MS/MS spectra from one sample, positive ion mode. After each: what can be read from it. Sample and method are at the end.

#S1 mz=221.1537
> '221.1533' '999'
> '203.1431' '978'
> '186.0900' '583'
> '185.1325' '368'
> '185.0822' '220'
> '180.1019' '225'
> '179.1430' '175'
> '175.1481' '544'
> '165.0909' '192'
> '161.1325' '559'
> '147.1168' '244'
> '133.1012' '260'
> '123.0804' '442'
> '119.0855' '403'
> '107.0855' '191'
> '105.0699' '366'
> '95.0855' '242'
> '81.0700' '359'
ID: The ion is C14H21O2+. (p = 1.00). tR 9.9 min.
Fragment ions: m/z 81.0700 C6H9+ | m/z 95.0855 C7H11+ | m/z 105.0699 C8H9+ | m/z 107.0855 C8H11+ | m/z 119.0855 C9H11+ | m/z 123.0804 C8H11O+ loss of C6H10O | m/z 133.1012 C10H13+ loss of C4H8O2 | m/z 147.1168 C11H15+ loss of C3H6O2 | m/z 161.1325 C12H17+ loss of C2H4O2 | m/z 165.0909 C10H13O2+ loss of C4H8 | m/z 175.1481 C13H19+ loss of CH2O2 | m/z 179.1430 C12H19O+ loss of C2H2O | m/z 185.1325 C14H17+ loss of 2 H2O | m/z 203.1431 C14H19O+ loss of H2O | m/z 221.1533 C14H21O2+ precursor

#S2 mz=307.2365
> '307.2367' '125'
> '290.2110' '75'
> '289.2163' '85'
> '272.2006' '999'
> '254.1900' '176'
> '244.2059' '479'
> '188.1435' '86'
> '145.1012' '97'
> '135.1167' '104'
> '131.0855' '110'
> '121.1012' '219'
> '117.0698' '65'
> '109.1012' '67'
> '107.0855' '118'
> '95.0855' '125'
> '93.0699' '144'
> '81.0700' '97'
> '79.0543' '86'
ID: The ion is C18H31N2O2+. (p = 0.99). tR 9.9 min.
Possible structures for C18H27NO2 [M+NH4]+ (probability): N#CCCCCC=CCC=CCC=CCCCCC(=O)O (in silico) 15% | other 85%
Fragment ions: m/z 79.0543 C6H7+ | m/z 81.0700 C6H9+ | m/z 93.0699 C7H9+ | m/z 95.0855 C7H11+ | m/z 107.0855 C8H11+ | m/z 109.1012 C8H13+ | m/z 117.0698 C9H9+ | m/z 121.1012 C9H13+ | m/z 131.0855 C10H11+ | m/z 135.1167 C10H15+ | m/z 145.1012 C11H13+ | m/z 188.1435 C13H18N+ | m/z 244.2059 C17H26N+ loss of CH5NO2 | m/z 254.1900 C18H24N+ loss of 2 H2O + NH3 | m/z 272.2006 C18H26NO+ loss of H2O + NH3 | m/z 290.2110 C18H28NO2+ loss of NH3 | m/z 307.2367 C18H31N2O2+ precursor

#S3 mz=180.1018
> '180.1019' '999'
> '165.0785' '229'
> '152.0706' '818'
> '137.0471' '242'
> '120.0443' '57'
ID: C10H14NO2+; most likely C10H13NO2 as [M+H]+. No structure assigned. Likely class: Benzene and substituted derivatives. (p = 1.00). tR 9.9 min.
Possible structures for C10H13NO2 [M+H]+ (probability): ethyl 4-(methylamino)benzoate, CCOC(=O)c1ccc(NC)cc1 46% | other 54%
Fragment ions: m/z 120.0443 C7H6NO+ loss of C3H8O | m/z 137.0471 C7H7NO2+• | m/z 152.0706 C8H10NO2+ loss of C2H4 | m/z 165.0785 C9H11NO2+• | m/z 180.1019 C10H14NO2+ precursor

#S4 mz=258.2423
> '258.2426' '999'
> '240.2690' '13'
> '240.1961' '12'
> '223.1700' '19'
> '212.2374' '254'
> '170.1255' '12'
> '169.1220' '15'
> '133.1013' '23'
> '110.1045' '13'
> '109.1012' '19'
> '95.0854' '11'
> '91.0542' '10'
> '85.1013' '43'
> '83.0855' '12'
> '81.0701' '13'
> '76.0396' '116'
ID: C15H32NO2+; most likely C15H31NO2 as [M+H]+. No structure assigned. Likely class: Carboxylic acids and derivatives. (p = 0.97). tR 9.9 min.
Possible structures for C15H31NO2 [M+H]+ (probability): 2-(tridecylamino)acetic acid, CCCCCCCCCCCCCNCC(=O)O 21% | other 79%
Fragment ions: m/z 76.0396 C2H6NO2+ | m/z 81.0701 C6H9+ | m/z 83.0855 C6H11+ | m/z 85.1013 C6H13+ | m/z 91.0542 C7H7+ | m/z 95.0854 C7H11+ | m/z 109.1012 C8H13+ | m/z 133.1013 C10H13+ | m/z 212.2374 C14H30N+ loss of CH2O2 | m/z 258.2426 C15H32NO2+ precursor

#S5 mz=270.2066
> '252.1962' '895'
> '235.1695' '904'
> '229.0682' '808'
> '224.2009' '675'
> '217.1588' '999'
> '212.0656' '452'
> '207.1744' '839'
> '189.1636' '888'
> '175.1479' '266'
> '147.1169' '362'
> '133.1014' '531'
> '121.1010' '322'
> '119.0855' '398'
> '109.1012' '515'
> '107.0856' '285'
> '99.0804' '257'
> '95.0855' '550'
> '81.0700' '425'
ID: The ion is C15H28NO3+. (p = 1.00). tR 10.0 min.
Fragment ions: m/z 81.0700 C6H9+ | m/z 95.0855 C7H11+ | m/z 99.0804 C6H11O+ | m/z 107.0856 C8H11+ | m/z 109.1012 C8H13+ | m/z 119.0855 C9H11+ | m/z 121.1010 C9H13+ | m/z 133.1014 C10H13+ | m/z 147.1169 C11H15+ | m/z 175.1479 C13H19+ loss of C2H9NO3 | m/z 189.1636 C14H21+ loss of CH7NO3 | m/z 207.1744 C14H23O+ loss of CH5NO2 | m/z 217.1588 C15H21O+ loss of 2 H2O + NH3 | m/z 224.2009 C14H26NO+ loss of CH2O2 | m/z 235.1695 C15H23O2+ loss of H2O + NH3 | m/z 252.1962 C15H26NO2+ loss of H2O

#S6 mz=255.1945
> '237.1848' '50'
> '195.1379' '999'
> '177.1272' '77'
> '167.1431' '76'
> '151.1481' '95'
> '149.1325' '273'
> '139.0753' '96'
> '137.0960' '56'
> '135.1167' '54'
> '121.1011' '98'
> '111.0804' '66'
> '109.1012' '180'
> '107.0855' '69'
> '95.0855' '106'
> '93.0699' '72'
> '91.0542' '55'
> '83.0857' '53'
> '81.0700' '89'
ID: The ion is C15H27O3+. (p = 1.00). tR 10.0 min.
Fragment ions: m/z 81.0700 C6H9+ | m/z 83.0857 C6H11+ | m/z 91.0542 C7H7+ | m/z 93.0699 C7H9+ | m/z 95.0855 C7H11+ | m/z 107.0855 C8H11+ | m/z 109.1012 C8H13+ | m/z 111.0804 C7H11O+ | m/z 121.1011 C9H13+ | m/z 135.1167 C10H15+ | m/z 137.0960 C9H13O+ | m/z 139.0753 C8H11O2+ | m/z 149.1325 C11H17+ | m/z 151.1481 C11H19+ | m/z 167.1431 C11H19O+ loss of C4H8O2 | m/z 177.1272 C12H17O+ loss of C3H10O2 | m/z 195.1379 C12H19O2+ loss of C3H8O | m/z 237.1848 C15H25O2+ loss of H2O

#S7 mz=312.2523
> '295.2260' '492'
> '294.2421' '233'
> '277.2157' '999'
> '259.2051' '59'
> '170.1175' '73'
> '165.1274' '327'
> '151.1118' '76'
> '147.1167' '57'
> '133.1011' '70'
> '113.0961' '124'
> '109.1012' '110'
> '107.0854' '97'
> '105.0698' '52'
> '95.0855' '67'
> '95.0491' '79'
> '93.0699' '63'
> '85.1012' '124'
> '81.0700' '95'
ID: The ion is C18H34NO3+. (p = 1.00). tR 10.0 min.
Fragment ions: m/z 81.0700 C6H9+ | m/z 85.1012 C6H13+ | m/z 93.0699 C7H9+ | m/z 95.0491 C6H7O+ | m/z 95.0855 C7H11+ | m/z 105.0698 C8H9+ | m/z 107.0854 C8H11+ | m/z 109.1012 C8H13+ | m/z 113.0961 C7H13O+ | m/z 133.1011 C10H13+ | m/z 147.1167 C11H15+ | m/z 151.1118 C10H15O+ | m/z 165.1274 C11H17O+ | m/z 170.1175 C9H16NO2+ | m/z 259.2051 C18H27O+ loss of 2 H2O + NH3 | m/z 277.2157 C18H29O2+ loss of H2O + NH3 | m/z 294.2421 C18H32NO2+ loss of H2O | m/z 295.2260 C18H31O3+ loss of NH3

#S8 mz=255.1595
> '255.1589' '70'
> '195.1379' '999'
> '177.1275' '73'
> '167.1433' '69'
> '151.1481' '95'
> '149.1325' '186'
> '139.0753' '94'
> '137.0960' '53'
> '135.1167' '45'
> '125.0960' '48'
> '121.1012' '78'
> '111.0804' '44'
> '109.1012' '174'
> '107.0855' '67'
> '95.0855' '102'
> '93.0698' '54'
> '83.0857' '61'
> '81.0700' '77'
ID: The ion is C14H23O4+. (p = 0.99). tR 10.0 min.
Fragment ions: m/z 81.0700 C6H9+ | m/z 83.0857 C6H11+ | m/z 93.0698 C7H9+ | m/z 95.0855 C7H11+ | m/z 107.0855 C8H11+ | m/z 109.1012 C8H13+ | m/z 111.0804 C7H11O+ | m/z 121.1012 C9H13+ | m/z 125.0960 C8H13O+ | m/z 135.1167 C10H15+ | m/z 137.0960 C9H13O+ | m/z 139.0753 C8H11O2+ | m/z 149.1325 C11H17+ | m/z 151.1481 C11H19+ | m/z 167.1433 C11H19O+ loss of C3H4O3 | m/z 177.1275 C12H17O+ loss of C2H6O3 | m/z 195.1379 C12H19O2+ loss of C2H4O2 | m/z 255.1589 C14H23O4+ precursor

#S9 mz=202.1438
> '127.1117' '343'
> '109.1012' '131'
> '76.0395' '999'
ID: C10H19NO3, seen as [M+H]+; assigned to Capryloylglycine, CCCCCCCC(=O)NCC(=O)O. Likely class: Carboxylic acids and derivatives. (p = 1.00). tR 10.0 min.
Possible structures for C10H19NO3 [M+H]+ (probability): Capryloylglycine, CCCCCCCC(=O)NCC(=O)O 100% | other 0%
Fragment ions: m/z 76.0395 C2H6NO2+ | m/z 109.1012 C8H13+ loss of C2H7NO3 | m/z 127.1117 C8H15O+ from *C(=O)CCCCCCC

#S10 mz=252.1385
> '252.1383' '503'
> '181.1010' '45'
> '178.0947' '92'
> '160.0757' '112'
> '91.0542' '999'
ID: The ion is C17H18NO+. (p = 1.00). tR 10.0 min.
Fragment ions: m/z 91.0542 C7H7+ | m/z 160.0757 C10H10NO+ loss of C7H8 | m/z 181.1010 C14H13+ loss of C3H5NO | m/z 252.1383 C17H18NO+ precursor

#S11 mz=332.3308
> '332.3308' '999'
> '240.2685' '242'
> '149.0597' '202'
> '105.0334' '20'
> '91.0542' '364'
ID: The ion is C23H42N+. Likely class: Benzene and substituted derivatives. (p = 1.00). tR 10.0 min.
Fragment ions: m/z 91.0542 C7H7+ | m/z 240.2685 C16H34N+ loss of C7H8 | m/z 332.3308 C23H42N+ precursor

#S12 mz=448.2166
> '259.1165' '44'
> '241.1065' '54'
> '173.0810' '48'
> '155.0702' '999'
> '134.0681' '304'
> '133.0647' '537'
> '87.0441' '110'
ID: C20H34NO10+; most likely C20H30O10 as [M+NH4]+. No structure assigned. Another ion of the same compound would help confirm this. (p = 0.92). tR 10.0 min.
Fragment ions: m/z 87.0441 C4H7O2+ | m/z 133.0647 C9H9O+ | m/z 155.0702 C8H11O3+ | m/z 173.0810 C8H13O4+ | m/z 241.1065 C12H17O5+ | m/z 259.1165 C12H19O6+

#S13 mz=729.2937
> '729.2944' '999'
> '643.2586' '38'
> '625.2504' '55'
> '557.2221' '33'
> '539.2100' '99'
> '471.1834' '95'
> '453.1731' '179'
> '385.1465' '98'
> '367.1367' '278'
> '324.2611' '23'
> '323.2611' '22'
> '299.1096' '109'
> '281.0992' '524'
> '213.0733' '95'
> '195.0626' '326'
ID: C32H50NaO17+; most likely C32H50O17 as [M+Na]+. No structure assigned. Likely class: Carboxylic acids and derivatives. (p = 0.99). tR 10.0 min.
Possible structures for C32H50O17 [M+Na]+ (probability): CC(O)CC(=O)OC(C)CC(=O)OC(C)CC(=O)OC(C)CC(=O)OC(C)CC(=O)OC(C)CC(=O)OC(C)CC(=O)OC(C)CC(=O)O (in silico) 23% | other 77%
Fragment ions: m/z 195.0626 C8H12NaO4+ | m/z 213.0733 C8H14NaO5+ | m/z 281.0992 C12H18NaO6+ | m/z 299.1096 C12H20NaO7+ | m/z 385.1465 C16H26NaO9+ | m/z 729.2944 C32H50NaO17+ precursor

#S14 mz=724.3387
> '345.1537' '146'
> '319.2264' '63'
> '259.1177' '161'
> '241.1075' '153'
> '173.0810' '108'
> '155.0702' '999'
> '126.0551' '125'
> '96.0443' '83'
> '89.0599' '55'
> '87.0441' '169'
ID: C32H54NO17+; most likely C32H50O17 as [M+NH4]+. No structure assigned. Likely class: Carboxylic acids and derivatives. (p = 0.97). tR 10.0 min.
Possible structures for C32H50O17 [M+NH4]+ (probability): CC(O)CC(=O)OC(C)CC(=O)OC(C)CC(=O)OC(C)CC(=O)OC(C)CC(=O)OC(C)CC(=O)OC(C)CC(=O)OC(C)CC(=O)O (in silico) 24% | other 76%
Fragment ions: m/z 87.0441 C4H7O2+ | m/z 89.0599 C4H9O2+ | m/z 155.0702 C8H11O3+ | m/z 173.0810 C8H13O4+ | m/z 241.1075 C12H17O5+ | m/z 259.1177 C12H19O6+ | m/z 319.2264 C20H31O3+ | m/z 345.1537 C16H25O8+

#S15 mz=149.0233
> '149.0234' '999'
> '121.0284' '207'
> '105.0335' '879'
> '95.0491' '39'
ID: The ion is C8H5O3+. (p = 1.00). tR 10.1 min.
Fragment ions: m/z 105.0335 C7H5O+ loss of CO2 | m/z 121.0284 C7H5O2+ loss of CO | m/z 149.0234 C8H5O3+ precursor

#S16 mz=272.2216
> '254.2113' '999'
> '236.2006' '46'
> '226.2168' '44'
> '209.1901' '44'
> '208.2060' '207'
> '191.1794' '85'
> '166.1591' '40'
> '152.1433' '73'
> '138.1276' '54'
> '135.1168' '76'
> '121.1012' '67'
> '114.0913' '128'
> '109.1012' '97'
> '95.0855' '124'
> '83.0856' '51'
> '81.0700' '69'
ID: C15H30NO3+; most likely C15H29NO3 as [M+H]+. No structure assigned. (p = 0.98). tR 10.1 min.
Possible structures for C15H29NO3 [M+H]+ (probability): 15-amino-15-oxopentadecanoic acid, NC(=O)CCCCCCCCCCCCCC(=O)O (in silico) 16% | other 84%
Fragment ions: m/z 81.0700 C6H9+ | m/z 83.0856 C6H11+ | m/z 95.0855 C7H11+ | m/z 109.1012 C8H13+ | m/z 114.0913 C6H12NO+ | m/z 121.1012 C9H13+ | m/z 135.1168 C10H15+ | m/z 138.1276 C9H16N+ | m/z 152.1433 C10H18N+ | m/z 166.1591 C11H20N+ | m/z 191.1794 C14H23+ loss of CH7NO3 | m/z 208.2060 C14H26N+ loss of CH2O2 + H2O | m/z 209.1901 C14H25O+ loss of CH5NO2 | m/z 226.2168 C14H28NO+ loss of CH2O2 | m/z 236.2006 C15H26NO+ loss of 2 H2O | m/z 254.2113 C15H28NO2+ loss of H2O

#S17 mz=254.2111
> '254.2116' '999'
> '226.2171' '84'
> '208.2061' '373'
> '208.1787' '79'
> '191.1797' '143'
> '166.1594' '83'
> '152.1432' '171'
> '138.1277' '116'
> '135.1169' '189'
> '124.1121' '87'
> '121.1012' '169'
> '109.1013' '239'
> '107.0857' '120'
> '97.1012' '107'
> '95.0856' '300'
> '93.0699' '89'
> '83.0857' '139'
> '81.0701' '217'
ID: The ion is C15H28NO2+. (p = 0.99). tR 10.1 min.
Fragment ions: m/z 81.0701 C6H9+ | m/z 83.0857 C6H11+ | m/z 93.0699 C7H9+ | m/z 95.0856 C7H11+ | m/z 97.1012 C7H13+ | m/z 107.0857 C8H11+ | m/z 109.1013 C8H13+ | m/z 121.1012 C9H13+ | m/z 124.1121 C8H14N+ | m/z 135.1169 C10H15+ | m/z 138.1277 C9H16N+ | m/z 152.1432 C10H18N+ | m/z 166.1594 C11H20N+ loss of C4H8O2 | m/z 191.1797 C14H23+ loss of CH5NO2 | m/z 208.2061 C14H26N+ loss of CH2O2 | m/z 226.2171 C14H28NO+ loss of CO | m/z 254.2116 C15H28NO2+ precursor

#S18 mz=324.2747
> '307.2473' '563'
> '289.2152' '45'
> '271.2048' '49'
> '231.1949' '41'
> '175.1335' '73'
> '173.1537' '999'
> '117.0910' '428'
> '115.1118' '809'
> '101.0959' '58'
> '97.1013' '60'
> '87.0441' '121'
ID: C16H38NO5+; most likely C16H34O5 as [M+NH4]+. No structure assigned. Likely class: Organooxygen compounds. (p = 0.98). tR 10.1 min.
Possible structures for C16H34O5 [M+NH4]+ (probability): CCCCOCC(C)OCC(C)OCC(C)OCC(C)O 45% | 3-[3-[3-(3-butoxypropoxy)propoxy]propoxy]propan-1-ol, CCCCOCCCOCCCOCCCOCCCO 16% | 2-[2-[2-(2-butoxypropoxy)propoxy]propoxy]propan-1-ol, CCCCOC(C)COC(C)COC(C)COC(C)CO 4% | other 35%
Fragment ions: m/z 87.0441 C4H7O2+ | m/z 97.1013 C7H13+ | m/z 101.0959 C6H13O+ | m/z 115.1118 C7H15O+ | m/z 117.0910 C6H13O2+ | m/z 173.1537 C10H21O2+ | m/z 175.1335 C9H19O3+ | m/z 231.1949 C13H27O3+ loss of C3H11NO2 | m/z 307.2473 C16H35O5+ loss of NH3

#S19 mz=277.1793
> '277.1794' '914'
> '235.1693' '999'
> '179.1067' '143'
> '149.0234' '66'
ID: The ion is C17H25O3+. (p = 0.99). tR 10.2 min.
Fragment ions: m/z 149.0234 C8H5O3+ | m/z 179.1067 C11H15O2+ loss of C6H10O | m/z 235.1693 C15H23O2+ loss of C2H2O | m/z 277.1794 C17H25O3+ precursor

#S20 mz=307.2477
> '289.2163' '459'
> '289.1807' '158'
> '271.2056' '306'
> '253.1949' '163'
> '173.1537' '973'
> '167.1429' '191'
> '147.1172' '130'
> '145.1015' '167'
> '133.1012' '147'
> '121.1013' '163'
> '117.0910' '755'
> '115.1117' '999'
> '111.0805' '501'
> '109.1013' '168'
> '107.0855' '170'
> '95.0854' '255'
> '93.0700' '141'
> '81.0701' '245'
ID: C16H35O5+; most likely C16H34O5 as [M+H]+. No structure assigned. Likely class: Organooxygen compounds. (p = 0.94). tR 10.2 min.
Fragment ions: m/z 81.0701 C6H9+ | m/z 93.0700 C7H9+ | m/z 95.0854 C7H11+ | m/z 107.0855 C8H11+ | m/z 109.1013 C8H13+ | m/z 111.0805 C7H11O+ | m/z 115.1117 C7H15O+ | m/z 117.0910 C6H13O2+ | m/z 121.1013 C9H13+ | m/z 133.1012 C10H13+ | m/z 145.1015 C11H13+ | m/z 147.1172 C11H15+ | m/z 167.1429 C11H19O+ | m/z 173.1537 C10H21O2+

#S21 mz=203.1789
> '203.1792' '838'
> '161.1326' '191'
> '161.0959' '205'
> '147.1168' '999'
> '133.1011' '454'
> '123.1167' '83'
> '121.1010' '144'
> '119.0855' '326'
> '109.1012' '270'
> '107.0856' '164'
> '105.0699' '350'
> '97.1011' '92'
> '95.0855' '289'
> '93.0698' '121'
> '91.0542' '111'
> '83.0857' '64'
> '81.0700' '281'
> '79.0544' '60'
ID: The ion is C15H23+. (p = 1.00). tR 10.2 min.
Fragment ions: m/z 79.0544 C6H7+ | m/z 81.0700 C6H9+ | m/z 83.0857 C6H11+ | m/z 91.0542 C7H7+ | m/z 93.0698 C7H9+ | m/z 95.0855 C7H11+ | m/z 97.1011 C7H13+ | m/z 105.0699 C8H9+ loss of C7H14 | m/z 107.0856 C8H11+ loss of C7H12 | m/z 109.1012 C8H13+ loss of C7H10 | m/z 119.0855 C9H11+ loss of C6H12 | m/z 121.1010 C9H13+ loss of C6H10 | m/z 123.1167 C9H15+ loss of C6H8 | m/z 133.1011 C10H13+ loss of C5H10 | m/z 147.1168 C11H15+ loss of C4H8 | m/z 161.1326 C12H17+ loss of C3H6 | m/z 203.1792 C15H23+ precursor

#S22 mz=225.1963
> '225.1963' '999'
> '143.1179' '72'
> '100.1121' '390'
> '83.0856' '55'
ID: C13H24N2O, seen as [M+H]+; assigned to Dicyclohexylurea, O=C(NC1CCCCC1)NC1CCCCC1. Likely class: Organic carbonic acids and derivatives. (p = 0.98). tR 10.2 min.
Possible structures for C13H24N2O [M+H]+ (probability): Dicyclohexylurea, O=C(NC1CCCCC1)NC1CCCCC1 98% | other 2%
Fragment ions: m/z 83.0856 C6H11+ from *C1CCCCC1 | m/z 100.1121 C6H14N+ from *NC1CCCCC1 | m/z 143.1179 C7H15N2O+ from *NC(=O)NC1CCCCC1 | m/z 225.1963 C13H25N2O+ precursor

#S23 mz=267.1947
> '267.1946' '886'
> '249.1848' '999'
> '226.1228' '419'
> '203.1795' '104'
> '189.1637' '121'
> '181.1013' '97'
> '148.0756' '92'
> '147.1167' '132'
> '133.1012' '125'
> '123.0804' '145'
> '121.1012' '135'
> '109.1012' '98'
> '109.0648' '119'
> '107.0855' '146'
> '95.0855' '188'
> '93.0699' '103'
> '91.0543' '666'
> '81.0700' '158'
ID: The ion is C16H27O3+. (p = 1.00). tR 10.2 min.
Fragment ions: m/z 81.0700 C6H9+ | m/z 91.0543 C7H7+ | m/z 93.0699 C7H9+ | m/z 95.0855 C7H11+ | m/z 107.0855 C8H11+ | m/z 109.0648 C7H9O+ | m/z 109.1012 C8H13+ | m/z 121.1012 C9H13+ | m/z 123.0804 C8H11O+ | m/z 133.1012 C10H13+ | m/z 147.1167 C11H15+ | m/z 189.1637 C14H21+ loss of C2H6O3 | m/z 203.1795 C15H23+ loss of CH2O2 + H2O | m/z 249.1848 C16H25O2+ loss of H2O | m/z 267.1946 C16H27O3+ precursor

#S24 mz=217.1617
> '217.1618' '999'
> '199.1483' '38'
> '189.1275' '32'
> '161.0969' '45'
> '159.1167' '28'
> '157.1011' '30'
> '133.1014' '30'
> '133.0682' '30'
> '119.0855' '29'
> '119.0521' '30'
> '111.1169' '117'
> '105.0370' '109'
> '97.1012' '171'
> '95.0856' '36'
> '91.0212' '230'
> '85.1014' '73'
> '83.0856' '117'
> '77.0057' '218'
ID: C12H25OS+; most likely C12H24OS as [M+H]+. No structure assigned. (p = 0.91). tR 10.2 min.
Fragment ions: m/z 77.0057 C2H5OS+ | m/z 83.0856 C6H11+ | m/z 85.1014 C6H13+ | m/z 91.0212 C3H7OS+ | m/z 95.0856 C7H11+ | m/z 97.1012 C7H13+ | m/z 105.0370 C4H9OS+ | m/z 111.1169 C8H15+ | m/z 119.0521 C5H11OS+ loss of C7H14 | m/z 133.0682 C6H13OS+ loss of C6H12 | m/z 217.1618 C12H25OS+ precursor

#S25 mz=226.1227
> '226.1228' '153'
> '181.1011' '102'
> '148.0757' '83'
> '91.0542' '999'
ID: The ion is C15H16NO+. (p = 1.00). tR 10.2 min.
Fragment ions: m/z 91.0542 C7H7+ | m/z 148.0757 C9H10NO+ loss of C6H6 | m/z 181.1011 C14H13+ loss of CH3NO | m/z 226.1228 C15H16NO+ precursor

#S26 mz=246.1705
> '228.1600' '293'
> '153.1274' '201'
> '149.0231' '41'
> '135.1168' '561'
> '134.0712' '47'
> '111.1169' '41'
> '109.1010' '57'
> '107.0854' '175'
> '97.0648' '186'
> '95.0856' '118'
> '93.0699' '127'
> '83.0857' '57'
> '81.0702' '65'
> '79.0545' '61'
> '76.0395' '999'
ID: 3-hydroxydecanoyl glycine, C12H23NO4, [M+H]+, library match (level 2). SMILES CCCCCCCC(O)CC(=O)NCC(=O)O. tR 10.3 min.
Fragment ions: m/z 76.0395 C2H6NO2+ | m/z 79.0545 C6H7+ | m/z 81.0702 C6H9+ | m/z 83.0857 C6H11+ | m/z 93.0699 C7H9+ | m/z 95.0856 C7H11+ | m/z 97.0648 C6H9O+ | m/z 107.0854 C8H11+ | m/z 109.1010 C8H13+ | m/z 111.1169 C8H15+ | m/z 135.1168 C10H15+ | m/z 153.1274 C10H17O+ loss of C2H7NO3 | m/z 228.1600 C12H22NO3+ loss of H2O

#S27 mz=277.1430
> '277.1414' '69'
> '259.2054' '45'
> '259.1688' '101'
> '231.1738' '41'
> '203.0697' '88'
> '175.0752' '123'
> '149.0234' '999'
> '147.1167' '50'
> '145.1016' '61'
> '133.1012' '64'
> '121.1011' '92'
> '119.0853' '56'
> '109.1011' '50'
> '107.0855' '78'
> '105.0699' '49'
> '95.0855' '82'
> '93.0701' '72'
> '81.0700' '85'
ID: The ion is C16H21O4+. (p = 1.00). tR 10.3 min.
Fragment ions: m/z 81.0700 C6H9+ | m/z 93.0701 C7H9+ | m/z 95.0855 C7H11+ | m/z 105.0699 C8H9+ | m/z 107.0855 C8H11+ | m/z 109.1011 C8H13+ | m/z 119.0853 C9H11+ | m/z 121.1011 C9H13+ | m/z 133.1012 C10H13+ | m/z 145.1016 C11H13+ | m/z 147.1167 C11H15+ | m/z 149.0234 C8H5O3+ | m/z 175.0752 C11H11O2+ | m/z 203.0697 C12H11O3+ loss of C4H10O | m/z 277.1414 C16H21O4+ precursor

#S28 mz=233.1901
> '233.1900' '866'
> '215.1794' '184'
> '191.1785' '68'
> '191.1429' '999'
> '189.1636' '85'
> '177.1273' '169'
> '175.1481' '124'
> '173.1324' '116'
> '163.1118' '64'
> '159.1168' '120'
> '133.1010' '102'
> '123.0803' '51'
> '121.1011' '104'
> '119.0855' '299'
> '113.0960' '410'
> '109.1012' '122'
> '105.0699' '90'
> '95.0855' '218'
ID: The ion is C16H25O+. (p = 1.00). tR 10.3 min.
Fragment ions: m/z 95.0855 C7H11+ | m/z 105.0699 C8H9+ | m/z 109.1012 C8H13+ | m/z 113.0960 C7H13O+ | m/z 119.0855 C9H11+ | m/z 121.1011 C9H13+ | m/z 123.0803 C8H11O+ | m/z 133.1010 C10H13+ | m/z 159.1168 C12H15+ loss of C4H10O | m/z 163.1118 C11H15O+ loss of C5H10 | m/z 173.1324 C13H17+ loss of C3H8O | m/z 175.1481 C13H19+ loss of C3H6O | m/z 177.1273 C12H17O+ loss of C4H8 | m/z 189.1636 C14H21+ loss of C2H4O | m/z 191.1429 C13H19O+ loss of C3H6 | m/z 191.1785 C14H23+ loss of C2H2O | m/z 215.1794 C16H23+ loss of H2O | m/z 233.1900 C16H25O+ precursor

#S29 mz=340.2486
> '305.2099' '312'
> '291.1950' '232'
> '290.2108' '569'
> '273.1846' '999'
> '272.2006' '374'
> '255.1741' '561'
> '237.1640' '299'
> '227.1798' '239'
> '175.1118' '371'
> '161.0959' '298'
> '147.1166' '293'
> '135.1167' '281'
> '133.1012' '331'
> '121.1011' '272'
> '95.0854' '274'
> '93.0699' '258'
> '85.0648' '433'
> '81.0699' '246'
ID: The ion is C19H34NO4+. (p = 0.99). tR 10.3 min.
Fragment ions: m/z 81.0699 C6H9+ | m/z 85.0648 C5H9O+ | m/z 93.0699 C7H9+ | m/z 95.0854 C7H11+ | m/z 121.1011 C9H13+ | m/z 133.1012 C10H13+ | m/z 135.1167 C10H15+ | m/z 147.1166 C11H15+ | m/z 161.0959 C11H13O+ | m/z 175.1118 C12H15O+ | m/z 227.1798 C17H23+ | m/z 237.1640 C18H21+ | m/z 255.1741 C18H23O+ loss of CH11NO3 | m/z 272.2006 C18H26NO+ loss of CH8O3 | m/z 273.1846 C18H25O2+ loss of CH9NO2 | m/z 290.2108 C18H28NO2+ loss of CH6O2 | m/z 291.1950 C18H27O3+ loss of CH7NO | m/z 305.2099 C19H29O3+ loss of H2O + NH3
